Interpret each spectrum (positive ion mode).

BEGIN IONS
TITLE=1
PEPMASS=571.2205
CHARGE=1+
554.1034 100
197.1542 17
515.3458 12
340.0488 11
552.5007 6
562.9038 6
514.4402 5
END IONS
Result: Unassigned. tR 27.0 min.

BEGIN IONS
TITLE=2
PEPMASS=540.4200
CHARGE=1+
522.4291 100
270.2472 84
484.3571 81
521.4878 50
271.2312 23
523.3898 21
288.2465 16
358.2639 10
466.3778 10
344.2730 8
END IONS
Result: No confident match or formula. tR 26.7 min.

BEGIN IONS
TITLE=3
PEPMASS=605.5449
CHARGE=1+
605.5451 100 C39H73O4+ precursor
95.0849 59 C7H11+
109.1004 39 C8H13+
97.1005 30 C7H13+
135.1157 26 C10H15+
121.1002 25 C9H13+
123.1160 23 C9H15+
265.2506 22 C18H33O+
111.1160 19 C8H15+
149.1312 12 C11H17+
END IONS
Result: C39H73O4+; most likely C39H74O5 as [M+H-H2O]+. No structure assigned. tR 29.0 min.

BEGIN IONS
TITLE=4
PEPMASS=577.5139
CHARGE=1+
577.5146 100 C37H69O4+ precursor
95.0849 67 C7H11+
109.1004 50 C8H13+
97.1005 31 C7H13+
135.1157 24 C10H15+
121.1002 24 C9H13+
123.1159 23 C9H15+
265.2505 20 C18H33O+
111.1160 15 C8H15+
137.1313 13 C10H17+
END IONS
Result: Composition C37H69O4+; not identified further. tR 26.9 min.

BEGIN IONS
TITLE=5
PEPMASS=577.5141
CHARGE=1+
95.0849 100 C7H11+
577.5149 89 C37H69O4+ precursor
109.1003 75 C8H13+
97.1005 47 C7H13+
123.1159 40 C9H15+
135.1157 39 C10H15+
121.1003 37 C9H13+
265.2505 22 C18H33O+
111.1160 21 C8H15+
149.1313 18 C11H17+
END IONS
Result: Composition C37H69O4+; not identified further. Likely class: Glycerolipids. tR 27.9 min.

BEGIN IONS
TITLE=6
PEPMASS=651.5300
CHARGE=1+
95.0849 100 C7H11+
651.5299 95 C43H71O4+ precursor
131.0845 73 C10H11+
91.0537 70 C7H7+
109.1004 62 C8H13+
119.0847 61 C9H11+
93.0693 61 C7H9+
105.0691 52 C8H9+
117.0690 52 C9H9+
145.1000 42 C11H13+
END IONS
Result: C43H71O4+; most likely C43H72O5 as [M+H-H2O]+. No structure assigned. Likely class: Glycerolipids. tR 26.9 min.

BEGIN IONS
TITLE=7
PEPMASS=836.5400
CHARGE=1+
184.0719 100
651.5297 69
207.9964 27
341.3022 14 C21H41O3+
95.0850 9 C7H11+
91.0537 9 C7H7+
93.0693 7 C7H9+
109.1005 7 C8H13+
117.0690 7 C9H9+
119.0844 7 C9H11+
END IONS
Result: Level 3: PS 40:6 | C46H78NO10P | [M+H]+. Only the total of carbons and double bonds is known. tR 28.6 min.

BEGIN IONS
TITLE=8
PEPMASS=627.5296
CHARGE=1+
341.3020 100 C21H41O3+
95.0849 41 C7H11+
119.0846 26 C9H11+
109.1003 23 C8H13+
133.1000 23 C10H13+
91.0536 22 C7H7+
627.5307 21 C41H71O4+ precursor
105.0691 19 C8H9+
203.1776 18 C15H23+
97.1004 15 C7H13+
END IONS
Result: C41H71O4+; most likely C41H72O5 as [M+H-H2O]+. No structure assigned. Likely class: Glycerolipids. tR 28.6 min.

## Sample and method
Sample origin: Homo sapiens
MS platform: LTQ Orbitrap Velos
Preparation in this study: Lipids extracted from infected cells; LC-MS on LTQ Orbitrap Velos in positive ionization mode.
This injection: material: cells; method: lipidomics, positive ionization, LTQ Orbitrap Velos; dose: MOI 5; treatment: icSARS-CoV delta ORF6 mutant infection; time: 36 h post-infection; strain: 2B4
Data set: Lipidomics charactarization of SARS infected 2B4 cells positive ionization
Keywords: proteomics
